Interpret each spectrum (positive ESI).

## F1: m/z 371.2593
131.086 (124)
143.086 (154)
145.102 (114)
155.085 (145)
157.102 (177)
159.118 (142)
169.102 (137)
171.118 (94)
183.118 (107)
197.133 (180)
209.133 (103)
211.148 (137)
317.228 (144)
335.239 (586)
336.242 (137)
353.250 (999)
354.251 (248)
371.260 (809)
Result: Ion formula C24H35O3+; adduct and structure open. Likely class: Steroids and steroid derivatives. Estimated probability 1.00. tR 217 s.
Peak formulas, by exact mass: 371.260: C24H35O3+ (precursor); 353.250: C24H33O2+; 335.239: C24H31O+; 317.228: C24H29+; 211.148: C16H19+; 209.133: C16H17+; 197.133: C15H17+; 183.118: C14H15+; 171.118: C13H15+; 169.102: C13H13+; 159.118: C12H15+; 157.102: C12H13+; 155.085: C12H11+; 145.102: C11H13+; 143.086: C11H11+; 131.086: C10H11+

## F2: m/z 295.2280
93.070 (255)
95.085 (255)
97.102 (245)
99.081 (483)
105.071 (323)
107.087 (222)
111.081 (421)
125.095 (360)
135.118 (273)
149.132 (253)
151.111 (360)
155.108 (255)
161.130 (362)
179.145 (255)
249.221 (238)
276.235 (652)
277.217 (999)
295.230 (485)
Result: Ion formula C18H31O3+; adduct and structure open. Estimated probability 1.00. tR 209 s.
Peak formulas, by exact mass: 295.230: C18H31O3+ (precursor); 277.217: C18H29O2+; 249.221: C17H29O+; 179.145: C12H19O+; 149.132: C11H17+; 135.118: C10H15+; 125.095: C8H13O+; 111.081: C7H11O+; 107.087: C8H11+; 105.071: C8H9+; 99.081: C6H11O+; 97.102: C7H13+; 95.085: C7H11+; 93.070: C7H9+

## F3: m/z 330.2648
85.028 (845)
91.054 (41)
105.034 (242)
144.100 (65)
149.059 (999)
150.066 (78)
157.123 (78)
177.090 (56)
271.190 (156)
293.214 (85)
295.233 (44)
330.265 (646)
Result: Ion formula C18H36NO4+; adduct and structure open. Likely class: Fatty Acyls. Estimated probability 0.98. tR 224 s.
Peak formulas, by exact mass: 330.265: C18H36NO4+ (precursor); 271.190: C15H27O4+; 157.123: C9H17O2+; 149.059: C9H9O2+; 105.034: C7H5O+; 91.054: C7H7+; 85.028: C4H5O2+

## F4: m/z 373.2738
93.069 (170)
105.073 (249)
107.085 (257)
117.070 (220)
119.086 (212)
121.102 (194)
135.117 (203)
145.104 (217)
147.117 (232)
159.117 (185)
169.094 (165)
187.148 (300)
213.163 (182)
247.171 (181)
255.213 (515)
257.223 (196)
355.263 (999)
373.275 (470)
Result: Ion formula probably C24H37O3+. Estimated probability 0.87. tR 224 s.
Peak formulas, by exact mass: 373.275: C24H37O3+ (precursor); 355.263: C24H35O2+; 255.213: C19H27+; 247.171: C16H23O2+; 187.148: C14H19+; 159.117: C12H15+; 147.117: C11H15+; 135.117: C10H15+; 121.102: C9H13+; 119.086: C9H11+; 117.070: C9H9+; 107.085: C8H11+; 93.069: C7H9+

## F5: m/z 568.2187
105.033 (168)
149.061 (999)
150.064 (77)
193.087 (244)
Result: C30H34NO10+; most likely C30H30O10 as [M+NH4]+. No structure assigned. Estimated probability 0.99. tR 322 s.
Peak formulas, by exact mass: 193.087: C11H13O3+; 149.061: C9H9O2+; 105.033: C7H5O+
Chance of each structure for C30H30O10 [M+NH4]+: O=C(OCCOCCOC(=O)c1ccccc1C(=O)OCCOCCOC(=O)c1ccccc1)c1ccccc1 (in silico) 19%; none of these 81%

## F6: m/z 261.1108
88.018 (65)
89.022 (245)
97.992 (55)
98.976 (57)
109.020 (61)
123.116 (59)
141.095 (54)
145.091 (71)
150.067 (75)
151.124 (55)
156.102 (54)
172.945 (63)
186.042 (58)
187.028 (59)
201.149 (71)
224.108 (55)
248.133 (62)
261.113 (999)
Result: No confident match or formula. tR 244 s.

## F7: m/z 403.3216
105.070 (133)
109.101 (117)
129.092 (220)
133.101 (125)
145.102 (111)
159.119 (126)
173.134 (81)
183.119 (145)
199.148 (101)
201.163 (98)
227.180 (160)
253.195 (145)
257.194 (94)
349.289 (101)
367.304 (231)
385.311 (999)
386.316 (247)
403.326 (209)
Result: Ion formula C26H43O3+; adduct and structure open. Likely class: Steroids and steroid derivatives. Estimated probability 1.00. tR 228 s.
Peak formulas, by exact mass: 403.326: C26H43O3+ (precursor); 385.311: C26H41O2+; 349.289: C26H37+; 227.180: C17H23+; 201.163: C15H21+; 199.148: C15H19+; 145.102: C11H13+; 133.101: C10H13+; 129.092: C7H13O2+; 109.101: C8H13+; 105.070: C8H9+

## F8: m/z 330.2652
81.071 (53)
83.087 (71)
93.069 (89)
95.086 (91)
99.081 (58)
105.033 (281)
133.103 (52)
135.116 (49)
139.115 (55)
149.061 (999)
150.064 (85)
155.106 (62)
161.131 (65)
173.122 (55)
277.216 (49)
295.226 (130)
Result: C18H36NO4+; most likely C18H32O4 as [M+NH4]+. No structure assigned. Estimated probability 0.93. tR 270 s.
Peak formulas, by exact mass: 295.226: C18H31O3+; 277.216: C18H29O2+; 149.061: C9H9O2+; 105.033: C7H5O+; 99.081: C6H11O+; 95.086: C7H11+; 83.087: C6H11+; 81.071: C6H9+

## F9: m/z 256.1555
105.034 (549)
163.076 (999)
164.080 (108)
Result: C13H22NO4+; most likely C13H18O4 as [M+NH4]+. No structure assigned. Likely class: Benzene and substituted derivatives. Estimated probability 0.97. tR 209 s.
Peak formulas, by exact mass: 163.076: C10H11O2+; 105.034: C7H5O+
Chance of each structure for C13H18O4 [M+NH4]+: 1-(2-hydroxypropoxy)propan-2-yl benzoate, CC(O)COCC(C)OC(=O)c1ccccc1 28%; 1-(1-hydroxypropan-2-yloxy)propan-2-yl benzoate, CC(CO)OCC(C)OC(=O)c1ccccc1 9%; 2-(2-hydroxypropoxy)propyl benzoate, CC(O)COC(C)COC(=O)c1ccccc1 7%; 2-(1-hydroxypropan-2-yloxy)propyl benzoate, CC(CO)OC(C)COC(=O)c1ccccc1 3%; none of these 53%

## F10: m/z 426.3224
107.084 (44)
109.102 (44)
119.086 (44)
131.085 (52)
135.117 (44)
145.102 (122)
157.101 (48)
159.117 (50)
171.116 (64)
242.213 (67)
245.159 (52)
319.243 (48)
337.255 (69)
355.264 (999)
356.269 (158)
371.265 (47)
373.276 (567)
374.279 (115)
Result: Level 2: cholic acid | C24H40O5 | [M+NH4]+ | CC(CCC(=O)O)C1CCC2C3C(O)CC4CC(O)CCC4(C)C3CC(O)C12C. Belongs to Lipids and lipid-like molecules > Steroids and steroid derivatives. tR 235 s.
Peak formulas, by exact mass: 373.276: C24H37O3+; 355.264: C24H35O2+; 337.255: C24H33O+; 159.117: C12H15+; 157.101: C12H13+; 145.102: C11H13+; 135.117: C10H15+; 119.086: C9H11+

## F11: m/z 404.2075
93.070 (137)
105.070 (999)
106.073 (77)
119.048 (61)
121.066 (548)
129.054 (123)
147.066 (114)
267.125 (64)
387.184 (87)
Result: C22H30NO6+; most likely C22H26O6 as [M+NH4]+. No structure assigned. Estimated probability 0.93. tR 240 s.
Peak formulas, by exact mass: 267.125: C14H19O5+; 147.066: C6H11O4+; 129.054: C6H9O3+; 121.066: C8H9O+; 105.070: C8H9+; 93.070: C7H9+
Chance of each structure for C22H26O6 [M+NH4]+: Cc1ccc(C2OC3COC(c4ccc(C)cc4)OC3C(C(O)CO)O2)cc1 47%; Cc1ccc(C2OCC(C(O)C(O)C3COC(c4ccc(C)cc4)O3)O2)cc1 9%; Cc1ccccc1C1OC2COC(c3ccccc3C)OC2C(C(O)CO)O1 4%; Cc1ccc(C2OCC(C3OC(c4ccc(C)cc4)OC3C(O)CO)O2)cc1 3%; none of these 37%

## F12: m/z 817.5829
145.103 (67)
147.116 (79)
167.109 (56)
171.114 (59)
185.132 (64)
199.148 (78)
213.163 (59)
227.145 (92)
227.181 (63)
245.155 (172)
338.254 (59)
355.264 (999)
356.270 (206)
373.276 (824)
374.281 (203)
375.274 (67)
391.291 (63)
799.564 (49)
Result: Ion formula probably C48H81O10+. Estimated probability 0.72. tR 235 s.
Peak formulas, by exact mass: 375.274: C20H39O6+; 373.276: C24H37O3+; 355.264: C24H35O2+; 245.155: C16H21O2+; 227.181: C17H23+; 227.145: C16H19O+; 213.163: C16H21+; 199.148: C15H19+; 185.132: C14H17+
Chance of each structure for C24H40O5 [2M+H]+: cholic acid, CC(CCC(=O)O)C1CCC2C3C(O)CC4CC(O)CCC4(C)C3CC(O)C12C 30%; none of these 70%

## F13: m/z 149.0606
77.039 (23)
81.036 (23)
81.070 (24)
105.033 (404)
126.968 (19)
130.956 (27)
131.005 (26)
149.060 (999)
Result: Ion formula C9H9O2+; adduct and structure open. Possibly formed in the source. Estimated probability 1.00. tR 253 s.
Peak formulas, by exact mass: 149.060: C9H9O2+ (precursor); 105.033: C7H5O+; 77.039: C6H5+

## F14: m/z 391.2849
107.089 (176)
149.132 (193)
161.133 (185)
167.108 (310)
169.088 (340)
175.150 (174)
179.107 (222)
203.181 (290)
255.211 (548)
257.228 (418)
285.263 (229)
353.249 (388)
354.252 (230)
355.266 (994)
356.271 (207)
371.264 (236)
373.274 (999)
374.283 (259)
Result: Ion formula C24H39O4+; adduct and structure open. Likely class: Steroids and steroid derivatives. Estimated probability 1.00. tR 225 s.
Peak formulas, by exact mass: 374.283: C24H38O3+•; 373.274: C24H37O3+; 355.266: C24H35O2+; 257.228: C19H29+; 255.211: C19H27+; 203.181: C15H23+; 179.107: C11H15O2+; 169.088: C9H13O3+; 167.108: C10H15O2+; 161.133: C12H17+; 149.132: C11H17+

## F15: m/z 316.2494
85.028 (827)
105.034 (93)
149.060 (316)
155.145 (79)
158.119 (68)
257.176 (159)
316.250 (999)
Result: [M+H]+ of CAR 10:0, C17H33NO4 (rule-based lipid annotation). tR 215 s.
Peak formulas, by exact mass: 316.250: C17H34NO4+ (precursor); 257.176: C14H25O4+; 158.119: C8H16NO2+; 149.060: C9H9O2+; 105.034: C7H5O+; 85.028: C4H5O2+

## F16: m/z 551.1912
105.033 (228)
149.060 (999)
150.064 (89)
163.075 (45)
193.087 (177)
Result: Ion formula C30H31O10+; adduct and structure open. Likely class: Benzene and substituted derivatives. Estimated probability 0.99. tR 320 s.
Peak formulas, by exact mass: 193.087: C11H13O3+; 149.060: C9H9O2+; 105.033: C7H5O+

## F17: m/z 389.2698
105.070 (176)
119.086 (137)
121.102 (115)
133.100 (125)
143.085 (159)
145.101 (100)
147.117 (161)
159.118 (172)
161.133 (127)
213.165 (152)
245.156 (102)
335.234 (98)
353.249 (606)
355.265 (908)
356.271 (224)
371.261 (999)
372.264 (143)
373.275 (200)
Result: Ion formula C24H37O4+; adduct and structure open. Likely class: Steroids and steroid derivatives. Estimated probability 1.00. tR 232 s.
Peak formulas, by exact mass: 371.261: C24H35O3+; 353.249: C24H33O2+; 213.165: C16H21+; 161.133: C12H17+; 159.118: C12H15+; 147.117: C11H15+; 145.101: C11H13+; 143.085: C11H11+; 121.102: C9H13+; 119.086: C9H11+; 105.070: C8H9+

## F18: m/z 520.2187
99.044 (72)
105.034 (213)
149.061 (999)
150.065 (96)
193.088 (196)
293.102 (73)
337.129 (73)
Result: C26H34NO10+; most likely C26H30O10 as [M+NH4]+. No structure assigned. Likely class: Benzene and substituted derivatives. Estimated probability 0.97. tR 291 s.
Peak formulas, by exact mass: 337.129: C17H21O7+; 293.102: C15H17O6+; 193.088: C11H13O3+; 149.061: C9H9O2+; 105.034: C7H5O+; 99.044: C5H7O2+
Chance of each structure for C26H30O10 [M+NH4]+: O=C(CCC(=O)OCCOCCOC(=O)c1ccccc1)OCCOCCOC(=O)c1ccccc1 (in silico) 23%; none of these 77%

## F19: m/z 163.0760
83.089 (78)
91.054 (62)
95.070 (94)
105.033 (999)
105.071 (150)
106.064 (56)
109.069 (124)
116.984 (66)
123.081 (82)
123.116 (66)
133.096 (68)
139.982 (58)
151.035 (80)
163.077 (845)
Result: Ion formula C10H11O2+; adduct and structure open. Possibly formed in the source. Estimated probability 0.96. tR 247 s.
Peak formulas, by exact mass: 163.077: C10H11O2+ (precursor); 105.071: C8H9+; 105.033: C7H5O+; 91.054: C7H7+

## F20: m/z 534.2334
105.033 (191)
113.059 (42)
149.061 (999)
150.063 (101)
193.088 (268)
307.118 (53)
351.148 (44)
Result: C27H36NO10+; most likely C27H32O10 as [M+NH4]+. No structure assigned. Likely class: Benzene and substituted derivatives. Estimated probability 0.97. tR 307 s.
Peak formulas, by exact mass: 307.118: C16H19O6+; 193.088: C11H13O3+; 149.061: C9H9O2+; 113.059: C6H9O2+; 105.033: C7H5O+
Chance of each structure for C27H32O10 [M+NH4]+: O=C(CCCC(=O)OCCOCCOC(=O)c1ccccc1)OCCOCCOC(=O)c1ccccc1 (in silico) 20%; none of these 80%

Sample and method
Sample origin: Homo sapiens
Mass spectrometer: maXis
Run details: clinical group: rotavirus vaccine responder; extract: 90% ethanol; material: stool; treatment: antibiotic use: <1 month; cesarean delivery: No
Data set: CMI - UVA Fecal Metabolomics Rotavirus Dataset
